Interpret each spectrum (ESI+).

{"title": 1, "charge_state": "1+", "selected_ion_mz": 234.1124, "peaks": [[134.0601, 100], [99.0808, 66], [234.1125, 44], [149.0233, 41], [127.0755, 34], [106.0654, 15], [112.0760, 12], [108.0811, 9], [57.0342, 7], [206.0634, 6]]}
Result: Likely formula C13H15NO3 ([M+H]+, ion C13H16NO3+). Retention 6.5 min.
Assigned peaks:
  234.1125 = C13H16NO3+ precursor
  149.0233 = C8H5O3+ (C5H11N lost)
  134.0601 = C8H8NO+
  127.0755 = C7H11O2+
  112.0760 = C6H10NO+
  108.0811 = C7H10N+
  106.0654 = C7H8N+
  99.0808 = C6H11O+
  57.0342 = C3H5O+
Chance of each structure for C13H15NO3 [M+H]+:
  1-BCP, O=C(c1ccc2c(c1)OCO2)N1CCCCC1 17%
  something else 83%

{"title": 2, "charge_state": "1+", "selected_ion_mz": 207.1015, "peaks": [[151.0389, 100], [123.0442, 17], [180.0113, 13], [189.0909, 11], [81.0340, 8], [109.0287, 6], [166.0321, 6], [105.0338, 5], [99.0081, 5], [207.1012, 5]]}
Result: Ion formula C12H15O3+; adduct and structure open. Retention 6.5 min.
Assigned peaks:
  207.1012 = C12H15O3+ precursor
  189.0909 = C12H13O2+ (H2O lost)
  151.0389 = C8H7O3+ (C4H8 lost)
  123.0442 = C7H7O2+ (C5H8O lost)
  109.0287 = C6H5O2+ (C6H10O lost)
  105.0338 = C7H5O+
  99.0081 = C4H3O3+
  81.0340 = C5H5O+

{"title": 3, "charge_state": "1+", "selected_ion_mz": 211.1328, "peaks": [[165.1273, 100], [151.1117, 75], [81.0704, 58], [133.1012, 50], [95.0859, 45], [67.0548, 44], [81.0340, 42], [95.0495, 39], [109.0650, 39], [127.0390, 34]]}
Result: Ion formula C12H19O3+; adduct and structure open. Retention 6.5 min.
Assigned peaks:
  165.1273 = C11H17O+ (CH2O2 lost)
  151.1117 = C10H15O+ (C2H4O2 lost)
  133.1012 = C10H13+ (C2H6O3 lost)
  127.0390 = C6H7O3+ (C6H12 lost)
  109.0650 = C7H9O+
  95.0859 = C7H11+
  95.0495 = C6H7O+
  81.0704 = C6H9+
  81.0340 = C5H5O+
  67.0548 = C5H7+

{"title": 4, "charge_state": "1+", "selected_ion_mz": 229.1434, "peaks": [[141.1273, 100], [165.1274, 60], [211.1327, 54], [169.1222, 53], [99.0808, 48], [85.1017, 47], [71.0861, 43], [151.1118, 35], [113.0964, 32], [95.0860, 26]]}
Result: Ion formula C12H21O4+; adduct and structure open. Retention 6.5 min.
Assigned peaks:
  211.1327 = C12H19O3+ (H2O lost)
  169.1222 = C10H17O2+ (C2H4O2 lost)
  165.1274 = C11H17O+ (CH2O2 + H2O lost)
  151.1118 = C10H15O+ (C2H6O3 lost)
  141.1273 = C9H17O+ (C3H4O3 lost)
  113.0964 = C7H13O+
  99.0808 = C6H11O+
  95.0860 = C7H11+
  85.1017 = C6H13+
  71.0861 = C5H11+

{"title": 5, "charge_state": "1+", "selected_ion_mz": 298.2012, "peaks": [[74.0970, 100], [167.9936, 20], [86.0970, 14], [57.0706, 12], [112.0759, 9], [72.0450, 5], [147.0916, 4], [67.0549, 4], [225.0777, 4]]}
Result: Ion formula C16H28NO4+; adduct and structure open. Retention 6.6 min.
Assigned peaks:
  112.0759 = C6H10NO+
  86.0970 = C5H12N+
  74.0970 = C4H12N+
  72.0450 = C3H6NO+
  57.0706 = C4H9+

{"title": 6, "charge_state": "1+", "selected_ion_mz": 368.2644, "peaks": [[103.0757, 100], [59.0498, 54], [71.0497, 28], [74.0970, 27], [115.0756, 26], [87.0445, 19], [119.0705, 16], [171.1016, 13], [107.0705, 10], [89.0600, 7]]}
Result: Ion formula C17H38NO7+; adduct and structure open. Class: Organooxygen compounds. Retention 6.6 min.
Assigned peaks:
  171.1016 = C9H15O3+
  119.0705 = C5H11O3+
  115.0756 = C6H11O2+
  107.0705 = C4H11O3+
  103.0757 = C5H11O2+
  89.0600 = C4H9O2+
  87.0445 = C4H7O2+
  71.0497 = C4H7O+
  59.0498 = C3H7O+

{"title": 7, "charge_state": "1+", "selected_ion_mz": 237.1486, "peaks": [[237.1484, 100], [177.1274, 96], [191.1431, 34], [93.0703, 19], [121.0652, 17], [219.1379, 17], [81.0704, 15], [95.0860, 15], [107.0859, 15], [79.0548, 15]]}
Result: Level 3: related to the [M+H-H2O]+ ion of Dihydrojasmonic Acid, CCCCCC1C(=O)CCC1CC(=O)O, with +C2H2O (+42.0106 Da). Ion formula C14H21O3+. The scaffold is a hypothesis. Retention 6.6 min.
Assigned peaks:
  237.1484 = C14H21O3+ precursor
  219.1379 = C14H19O2+ (H2O lost)
  191.1431 = C13H19O+ (CH2O2 lost)
  177.1274 = C12H17O+ (C2H4O2 lost)
  121.0652 = C8H9O+
  107.0859 = C8H11+
  95.0860 = C7H11+
  93.0703 = C7H9+
  81.0704 = C6H9+
  79.0548 = C6H7+

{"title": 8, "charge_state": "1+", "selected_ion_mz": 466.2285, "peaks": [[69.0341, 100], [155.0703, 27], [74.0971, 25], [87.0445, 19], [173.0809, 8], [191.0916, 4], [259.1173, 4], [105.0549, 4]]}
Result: Ion formula C20H36NO11+; adduct and structure open. Class: Carboxylic acids and derivatives. Retention 6.6 min.
Assigned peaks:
  191.0916 = C8H15O5+
  173.0809 = C8H13O4+
  155.0703 = C8H11O3+
  87.0445 = C4H7O2+
  69.0341 = C4H5O+

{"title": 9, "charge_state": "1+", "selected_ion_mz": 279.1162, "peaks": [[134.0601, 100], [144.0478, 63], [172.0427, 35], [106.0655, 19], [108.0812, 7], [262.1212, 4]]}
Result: Likely formula C14H18N2O2S ([M+H]+, ion C14H19N2O2S+). Retention 6.6 min.
Assigned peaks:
  172.0427 = C7H10NO2S+
  144.0478 = C6H10NOS+
  134.0601 = C8H8NO+
  108.0812 = C7H10N+
  106.0655 = C7H8N+

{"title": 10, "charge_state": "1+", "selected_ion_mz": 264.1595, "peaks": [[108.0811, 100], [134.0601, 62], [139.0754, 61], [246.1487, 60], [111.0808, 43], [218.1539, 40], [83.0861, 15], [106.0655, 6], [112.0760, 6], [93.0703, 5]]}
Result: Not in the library, but it fragments like 3-[N-(4-methylphenyl)carbamoyl]propanoic acid (Cc1ccc(NC(=O)CCC(=O)O)cc1) offset by +56.0626 = +C4H8. Likely C15H21NO3, observed as [M+H]+. The formula is firmer than the structure. Retention 6.6 min.
Assigned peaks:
  246.1487 = C15H20NO2+ (H2O lost)
  218.1539 = C14H20NO+ (CH2O2 lost)
  134.0601 = C8H8NO+
  111.0808 = C7H11O+
  108.0811 = C7H10N+
  106.0655 = C7H8N+

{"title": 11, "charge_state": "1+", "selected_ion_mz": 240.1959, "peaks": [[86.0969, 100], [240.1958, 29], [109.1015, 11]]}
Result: Ion formula C14H26NO2+; adduct and structure open. Retention 6.6 min.
Assigned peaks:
  240.1958 = C14H26NO2+ precursor
  109.1015 = C8H13+
  86.0969 = C5H12N+
Chance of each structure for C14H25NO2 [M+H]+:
  2-(1-piperidin-1-ylcycloheptyl)acetic acid, O=C(O)CC1(N2CCCCC2)CCCCCC1 9%
  CC(=O)CCCCCCC(=O)N1CCCCC1 (in silico) 4%
  something else 87%

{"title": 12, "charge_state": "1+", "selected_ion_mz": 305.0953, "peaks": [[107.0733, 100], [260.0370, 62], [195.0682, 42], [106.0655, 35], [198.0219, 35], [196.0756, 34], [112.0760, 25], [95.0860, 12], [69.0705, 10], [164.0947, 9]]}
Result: Likely formula C15H16N2O3S ([M+H]+, ion C15H17N2O3S+). Class: Benzene and substituted derivatives. Retention 6.7 min.
Assigned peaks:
  198.0219 = C8H8NO3S+
  196.0756 = C13H10NO+
  195.0682 = C13H9NO+•
  112.0760 = C6H10NO+
  107.0733 = C7H9N+•
  106.0655 = C7H8N+
  95.0860 = C7H11+
  69.0705 = C5H9+

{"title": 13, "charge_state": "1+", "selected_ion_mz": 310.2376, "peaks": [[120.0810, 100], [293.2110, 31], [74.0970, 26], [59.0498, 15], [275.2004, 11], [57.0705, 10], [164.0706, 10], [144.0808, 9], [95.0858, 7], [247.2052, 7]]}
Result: Ion formula C18H32NO3+; adduct and structure open. Retention 6.7 min.
Assigned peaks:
  293.2110 = C18H29O3+ (NH3 lost)
  275.2004 = C18H27O2+ (H2O + NH3 lost)
  164.0706 = C9H10NO2+
  95.0858 = C7H11+
  59.0498 = C3H7O+
  57.0705 = C4H9+

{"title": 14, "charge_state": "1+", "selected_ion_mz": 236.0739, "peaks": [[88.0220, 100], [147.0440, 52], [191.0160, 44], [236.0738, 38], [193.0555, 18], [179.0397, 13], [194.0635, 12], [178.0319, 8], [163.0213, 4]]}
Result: Ion formula C12H14NO2S+; adduct and structure open. Retention 6.7 min.
Assigned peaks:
  236.0738 = C12H14NO2S+ precursor
  194.0635 = C10H12NOS+ (C2H2O lost)
  193.0555 = C10H11NOS+•
  191.0160 = C10H7O2S+ (C2H7N lost)
  179.0397 = C9H9NOS+•
  178.0319 = C9H8NOS+ (C3H6O lost)
  147.0440 = C9H7O2+ (C3H7NS lost)
  88.0220 = C3H6NS+

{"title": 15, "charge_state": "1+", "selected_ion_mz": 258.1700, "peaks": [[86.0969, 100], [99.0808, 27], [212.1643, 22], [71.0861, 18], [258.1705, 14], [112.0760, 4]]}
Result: Likely formula C13H23NO4 ([M+H]+, ion C13H24NO4+). Class: Carboxylic acids and derivatives. Retention 6.7 min.
Assigned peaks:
  258.1705 = C13H24NO4+ precursor
  212.1643 = C12H22NO2+ (CH2O2 lost)
  99.0808 = C6H11O+
  86.0969 = C5H12N+
  71.0861 = C5H11+
Chance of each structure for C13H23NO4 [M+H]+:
  CCCCCC(=O)C(=O)NC(CC(C)C)C(=O)O (in silico) 8%
  CCCCCC(=O)C(=O)NC(C(=O)O)C(C)CC (in silico) 3%
  something else 89%

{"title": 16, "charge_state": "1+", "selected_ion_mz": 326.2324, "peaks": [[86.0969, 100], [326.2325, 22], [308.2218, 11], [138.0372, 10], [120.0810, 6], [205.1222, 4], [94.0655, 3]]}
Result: Ion formula C18H32NO4+; adduct and structure open. Class: Fatty Acyls. Retention 6.7 min.
Assigned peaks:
  326.2325 = C18H32NO4+ precursor
  120.0810 = C8H10N+
  86.0969 = C5H12N+

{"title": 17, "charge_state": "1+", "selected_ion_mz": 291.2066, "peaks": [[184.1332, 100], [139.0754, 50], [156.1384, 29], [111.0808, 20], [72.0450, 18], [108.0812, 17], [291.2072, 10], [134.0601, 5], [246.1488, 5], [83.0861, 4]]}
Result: Likely formula C17H26N2O2 ([M+H]+, ion C17H27N2O2+). Class: Benzene and substituted derivatives. Retention 6.7 min.
Assigned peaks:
  291.2072 = C17H27N2O2+ precursor
  246.1488 = C15H20NO2+ (C2H7N lost)
  184.1332 = C10H18NO2+
  156.1384 = C9H18NO+
  139.0754 = C8H11O2+
  134.0601 = C8H8NO+
  111.0808 = C7H11O+
  108.0812 = C7H10N+
  83.0861 = C6H11+
  72.0450 = C3H6NO+

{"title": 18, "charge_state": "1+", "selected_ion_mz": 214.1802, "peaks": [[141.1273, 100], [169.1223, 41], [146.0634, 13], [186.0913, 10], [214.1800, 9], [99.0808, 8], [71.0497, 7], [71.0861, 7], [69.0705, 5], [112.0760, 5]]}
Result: Ion formula C12H24NO2+; adduct and structure open. Retention 6.7 min.
Assigned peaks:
  214.1800 = C12H24NO2+ precursor
  169.1223 = C10H17O2+ (C2H7N lost)
  141.1273 = C9H17O+ (C3H7NO lost)
  112.0760 = C6H10NO+
  99.0808 = C6H11O+
  71.0861 = C5H11+
  71.0497 = C4H7O+
  69.0705 = C5H9+

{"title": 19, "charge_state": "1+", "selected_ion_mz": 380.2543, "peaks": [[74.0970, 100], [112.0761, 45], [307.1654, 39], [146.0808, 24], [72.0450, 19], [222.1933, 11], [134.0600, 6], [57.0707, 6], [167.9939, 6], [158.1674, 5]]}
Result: [M+H]+ of C20H33N3O4: Celiprolol, CCN(CC)C(=O)Nc1ccc(OCC(O)CNC(C)(C)C)c(C(C)=O)c1. Retention 6.7 min.
Assigned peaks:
  307.1654 = C16H23N2O4+ (C4H11N lost)
  146.0808 = C6H12NO3+
  134.0600 = C8H8NO+
  112.0761 = C6H10NO+
  74.0970 = C4H12N+
  72.0450 = C3H6NO+
  57.0707 = C4H9+
Chance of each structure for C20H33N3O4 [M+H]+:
  Celiprolol, CCN(CC)C(=O)Nc1ccc(OCC(O)CNC(C)(C)C)c(C(C)=O)c1 92%
  something else 8%

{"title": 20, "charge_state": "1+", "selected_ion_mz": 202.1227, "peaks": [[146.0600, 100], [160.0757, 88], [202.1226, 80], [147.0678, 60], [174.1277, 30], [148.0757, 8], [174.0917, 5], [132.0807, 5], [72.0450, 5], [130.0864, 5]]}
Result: Ion formula C13H16NO+; adduct and structure open. Retention 6.7 min.
Assigned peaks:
  202.1226 = C13H16NO+ precursor
  174.1277 = C12H16N+ (CO lost)
  174.0917 = C11H12NO+ (C2H4 lost)
  160.0757 = C10H10NO+ (C3H6 lost)
  148.0757 = C9H10NO+ (C4H6 lost)
  147.0678 = C9H9NO+•
  146.0600 = C9H8NO+ (C4H8 lost)
  132.0807 = C9H10N+ (C4H6O lost)
  72.0450 = C3H6NO+

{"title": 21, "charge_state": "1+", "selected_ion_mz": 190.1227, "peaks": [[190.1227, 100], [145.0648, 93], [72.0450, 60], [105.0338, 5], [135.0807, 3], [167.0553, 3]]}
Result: Likely formula C12H15NO ([M+H]+, ion C12H16NO+). Retention 6.7 min.
Assigned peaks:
  190.1227 = C12H16NO+ precursor
  145.0648 = C10H9O+ (C2H7N lost)
  105.0338 = C7H5O+ (C5H11N lost)
  72.0450 = C3H6NO+

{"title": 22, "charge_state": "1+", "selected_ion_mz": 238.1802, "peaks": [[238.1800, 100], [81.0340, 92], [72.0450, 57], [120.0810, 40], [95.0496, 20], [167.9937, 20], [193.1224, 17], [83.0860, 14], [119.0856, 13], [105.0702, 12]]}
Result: Ion formula probably C14H24NO2+. Retention 6.7 min.
Assigned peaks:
  238.1800 = C14H24NO2+ precursor
  193.1224 = C12H17O2+ (C2H7N lost)
  120.0810 = C8H10N+
  119.0856 = C9H11+
  105.0702 = C8H9+
  95.0496 = C6H7O+
  83.0860 = C6H11+
  81.0340 = C5H5O+
  72.0450 = C3H6NO+

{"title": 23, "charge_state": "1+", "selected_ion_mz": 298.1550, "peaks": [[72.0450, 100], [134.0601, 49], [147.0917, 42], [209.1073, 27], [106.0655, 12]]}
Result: Likely formula C17H19N3O2 ([M+H]+, ion C17H20N3O2+). Retention 6.7 min.
Assigned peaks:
  209.1073 = C14H13N2+ (C3H7NO2 lost)
  147.0917 = C9H11N2+
  134.0601 = C8H8NO+
  106.0655 = C7H8N+
  72.0450 = C3H6NO+
Chance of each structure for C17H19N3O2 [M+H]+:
  CN(C)C(=O)N(C(=O)N(C)c1ccccc1)c1ccccc1 (in silico) 17%
  something else 83%

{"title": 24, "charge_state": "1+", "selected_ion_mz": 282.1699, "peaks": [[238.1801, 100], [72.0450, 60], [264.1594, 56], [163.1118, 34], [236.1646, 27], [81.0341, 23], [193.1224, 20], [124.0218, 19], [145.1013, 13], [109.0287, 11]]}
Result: Ion formula C15H24NO4+; adduct and structure open. Retention 6.7 min.
Assigned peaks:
  264.1594 = C15H22NO3+ (H2O lost)
  238.1801 = C14H24NO2+ (CO2 lost)
  236.1646 = C14H22NO2+ (CH2O2 lost)
  193.1224 = C12H17O2+ (C3H7NO2 lost)
  163.1118 = C11H15O+
  145.1013 = C11H13+
  109.0287 = C6H5O2+
  81.0341 = C5H5O+
  72.0450 = C3H6NO+

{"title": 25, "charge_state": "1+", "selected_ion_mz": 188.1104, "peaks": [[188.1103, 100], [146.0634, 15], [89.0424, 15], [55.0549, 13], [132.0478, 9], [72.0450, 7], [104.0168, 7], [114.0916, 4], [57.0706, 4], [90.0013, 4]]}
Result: Ion formula C9H18NOS+; adduct and structure open. Retention 6.7 min.
Assigned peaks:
  188.1103 = C9H18NOS+ precursor
  146.0634 = C6H12NOS+ (C3H6 lost)
  132.0478 = C5H10NOS+ (C4H8 lost)
  114.0916 = C6H12NO+ (C3H6S lost)
  104.0168 = C3H6NOS+ (C6H12 lost)
  90.0013 = C2H4NOS+ (C7H14 lost)
  89.0424 = C4H9S+ (C5H9NO lost)
  72.0450 = C3H6NO+
  57.0706 = C4H9+
  55.0549 = C4H7+

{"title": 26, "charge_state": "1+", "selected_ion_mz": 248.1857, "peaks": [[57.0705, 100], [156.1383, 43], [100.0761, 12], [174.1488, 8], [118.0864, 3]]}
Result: Likely formula C12H25NO4 ([M+H]+, ion C12H26NO4+). Class: Glycerolipids. Retention 6.8 min.
Assigned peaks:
  174.1488 = C9H20NO2+ (C3H6O2 lost)
  156.1383 = C9H18NO+ (C3H8O3 lost)
  100.0761 = C5H10NO+
  57.0705 = C4H9+

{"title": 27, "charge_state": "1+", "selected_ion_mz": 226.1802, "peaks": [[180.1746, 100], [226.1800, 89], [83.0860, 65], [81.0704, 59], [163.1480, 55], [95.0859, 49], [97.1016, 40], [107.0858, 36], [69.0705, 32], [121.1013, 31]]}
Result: Ion formula C13H24NO2+; adduct and structure open. Retention 6.8 min.
Assigned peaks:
  226.1800 = C13H24NO2+ precursor
  180.1746 = C12H22N+ (CH2O2 lost)
  163.1480 = C12H19+ (CH5NO2 lost)
  121.1013 = C9H13+
  107.0858 = C8H11+
  97.1016 = C7H13+
  95.0859 = C7H11+
  83.0860 = C6H11+
  81.0704 = C6H9+
  69.0705 = C5H9+
Chance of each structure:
  13-amino-13-oxotridecanoic acid, NC(=O)CCCCCCCCCCCC(=O)O as [M+H-H2O]+ (in silico) 9%
  azacyclotetradecane-2,14-dione, O=C1CCCCCCCCCCCC(=O)N1 as [M+H]+ 3%
  12-(methylamino)-12-oxododecanoic acid, CNC(=O)CCCCCCCCCCC(=O)O as [M+H-H2O]+ 3%
  something else 85%

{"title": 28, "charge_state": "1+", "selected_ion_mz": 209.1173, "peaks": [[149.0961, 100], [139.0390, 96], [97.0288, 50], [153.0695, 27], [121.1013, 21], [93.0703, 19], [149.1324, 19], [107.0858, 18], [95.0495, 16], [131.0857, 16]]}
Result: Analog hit: Dihydrojasmonic Acid | CCCCCC1C(=O)CCC1CC(=O)O | [M+H-H2O]+ | delta +13.9793 | +O -H2. That gives C12H17O3+. The link is tentative. Retention 6.8 min.
Assigned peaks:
  149.0961 = C10H13O+ (C2H4O2 lost)
  139.0390 = C7H7O3+ (C5H10 lost)
  131.0857 = C10H11+ (C2H6O3 lost)
  121.1013 = C9H13+ (C3H4O3 lost)
  107.0858 = C8H11+
  97.0288 = C5H5O2+
  95.0495 = C6H7O+
  93.0703 = C7H9+

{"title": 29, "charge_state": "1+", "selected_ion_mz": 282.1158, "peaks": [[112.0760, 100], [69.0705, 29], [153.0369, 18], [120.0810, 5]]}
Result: Likely formula C14H19NO3S ([M+H]+, ion C14H20NO3S+). Retention 6.8 min.
Assigned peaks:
  153.0369 = C8H9OS+
  120.0810 = C8H10N+
  112.0760 = C6H10NO+
  69.0705 = C5H9+

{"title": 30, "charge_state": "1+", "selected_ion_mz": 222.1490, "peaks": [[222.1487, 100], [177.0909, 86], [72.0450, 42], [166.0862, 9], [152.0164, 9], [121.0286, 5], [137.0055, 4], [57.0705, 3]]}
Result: Ion formula C13H20NO2+; adduct and structure open. Class: Benzene and substituted derivatives. Retention 6.9 min.
Assigned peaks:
  222.1487 = C13H20NO2+ precursor
  177.0909 = C11H13O2+ (C2H7N lost)
  166.0862 = C9H12NO2+ (C4H8 lost)
  121.0286 = C7H5O2+
  72.0450 = C3H6NO+
  57.0705 = C4H9+

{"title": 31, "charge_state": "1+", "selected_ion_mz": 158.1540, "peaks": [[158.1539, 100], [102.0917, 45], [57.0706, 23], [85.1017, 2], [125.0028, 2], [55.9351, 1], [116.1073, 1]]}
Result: Likely formula C9H19NO ([M+H]+, ion C9H20NO+). Retention 6.9 min.
Assigned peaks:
  158.1539 = C9H20NO+ precursor
  102.0917 = C5H12NO+ (C4H8 lost)
  85.1017 = C6H13+ (C3H7NO lost)
  57.0706 = C4H9+

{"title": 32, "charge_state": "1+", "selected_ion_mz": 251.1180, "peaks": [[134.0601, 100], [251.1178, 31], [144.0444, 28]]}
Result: Likely formula C16H14N2O ([M+H]+, ion C16H15N2O+). Retention 6.9 min.
Assigned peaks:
  251.1178 = C16H15N2O+ precursor
  144.0444 = C9H6NO+
  134.0601 = C8H8NO+
Chance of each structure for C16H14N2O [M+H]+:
  1H-indol-3-yl-[4-(methylamino)phenyl]methanone, CNc1ccc(C(=O)c2c[nH]c3ccccc23)cc1 26%
  something else 74%

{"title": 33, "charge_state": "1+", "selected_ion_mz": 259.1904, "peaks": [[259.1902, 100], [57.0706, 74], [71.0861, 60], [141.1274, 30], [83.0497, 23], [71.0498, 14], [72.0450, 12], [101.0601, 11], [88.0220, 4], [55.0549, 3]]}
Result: Ion formula C14H27O4+; adduct and structure open. Class: Fatty Acyls. Retention 6.9 min.
Assigned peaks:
  259.1902 = C14H27O4+ precursor
  141.1274 = C9H17O+
  101.0601 = C5H9O2+
  83.0497 = C5H7O+
  71.0861 = C5H11+
  71.0498 = C4H7O+
  57.0706 = C4H9+
  55.0549 = C4H7+

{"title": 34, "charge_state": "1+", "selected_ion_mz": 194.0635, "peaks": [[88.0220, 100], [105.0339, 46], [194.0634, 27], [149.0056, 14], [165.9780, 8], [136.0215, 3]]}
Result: Likely formula C10H11NOS ([M+H]+, ion C10H12NOS+). Retention 6.9 min.
Assigned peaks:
  194.0634 = C10H12NOS+ precursor
  149.0056 = C8H5OS+ (C2H7N lost)
  105.0339 = C7H5O+ (C3H7NS lost)
  88.0220 = C3H6NS+
Chance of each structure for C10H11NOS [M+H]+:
  N,N-dimethyl-2-oxo-2-phenylethanethioamide, CN(C)C(=S)C(=O)c1ccccc1 36%
  something else 64%

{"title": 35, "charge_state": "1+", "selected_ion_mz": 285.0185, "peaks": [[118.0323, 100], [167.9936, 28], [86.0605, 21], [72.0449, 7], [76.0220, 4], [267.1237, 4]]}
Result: [M+H]+ of C11H12N2OS3: 2-(Morpholinodithio)benzothiazole, c1ccc2sc(SSN3CCOCC3)nc2c1. Class: Benzothiazoles. Retention 6.9 min.
Assigned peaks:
  167.9936 = C7H6NS2+
  118.0323 = C4H8NOS+
  86.0605 = C4H8NO+
  76.0220 = C2H6NS+
  72.0449 = C3H6NO+
Chance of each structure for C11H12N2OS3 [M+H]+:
  2-(Morpholinodithio)benzothiazole, c1ccc2sc(SSN3CCOCC3)nc2c1 92%
  something else 8%

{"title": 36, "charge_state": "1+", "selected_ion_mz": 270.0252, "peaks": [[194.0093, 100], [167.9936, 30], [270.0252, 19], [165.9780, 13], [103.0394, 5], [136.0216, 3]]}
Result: Likely formula C11H11NO3S2 ([M+H]+, ion C11H12NO3S2+). Class: Benzothiazoles. Retention 6.9 min.
Assigned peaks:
  270.0252 = C11H12NO3S2+ precursor
  194.0093 = C9H8NS2+ (C2H4O3 lost)
  167.9936 = C7H6NS2+
  165.9780 = C7H4NS2+
  103.0394 = C4H7O3+
Chance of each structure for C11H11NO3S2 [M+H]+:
  O=C(O)COCCSc1nc2ccccc2s1 (in silico) 17%
  something else 83%

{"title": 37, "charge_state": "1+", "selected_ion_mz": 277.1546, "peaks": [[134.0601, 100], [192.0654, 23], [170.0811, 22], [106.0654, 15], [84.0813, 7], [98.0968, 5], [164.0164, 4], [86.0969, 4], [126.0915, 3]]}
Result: Likely formula C15H20N2O3 ([M+H]+, ion C15H21N2O3+). Retention 6.9 min.
Assigned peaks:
  192.0654 = C10H10NO3+ (C5H11N lost)
  170.0811 = C8H12NO3+
  134.0601 = C8H8NO+
  106.0654 = C7H8N+
  98.0968 = C6H12N+
  84.0813 = C5H10N+
Chance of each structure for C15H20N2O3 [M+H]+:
  CN(C(=O)OCC(=O)N1CCCCC1)c1ccccc1 (in silico) 14%
  something else 86%

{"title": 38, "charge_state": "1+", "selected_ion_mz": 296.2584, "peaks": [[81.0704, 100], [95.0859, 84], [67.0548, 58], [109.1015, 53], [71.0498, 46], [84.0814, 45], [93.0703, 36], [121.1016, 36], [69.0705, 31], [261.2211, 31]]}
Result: Ion formula C18H34NO2+; adduct and structure open. Retention 6.9 min.
Assigned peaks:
  261.2211 = C18H29O+ (H2O + NH3 lost)
  121.1016 = C9H13+
  109.1015 = C8H13+
  95.0859 = C7H11+
  93.0703 = C7H9+
  84.0814 = C5H10N+
  81.0704 = C6H9+
  71.0498 = C4H7O+
  69.0705 = C5H9+
  67.0548 = C5H7+

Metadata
Instrument: Q Exactive HF
Preparation in this study: Culture supernatant extracted by solid phase extraction (PPL); untargeted LC-MS/MS on Q Exactive HF.
Extract: solid phase extraction (PPL)
Material: culture supernatant
Project: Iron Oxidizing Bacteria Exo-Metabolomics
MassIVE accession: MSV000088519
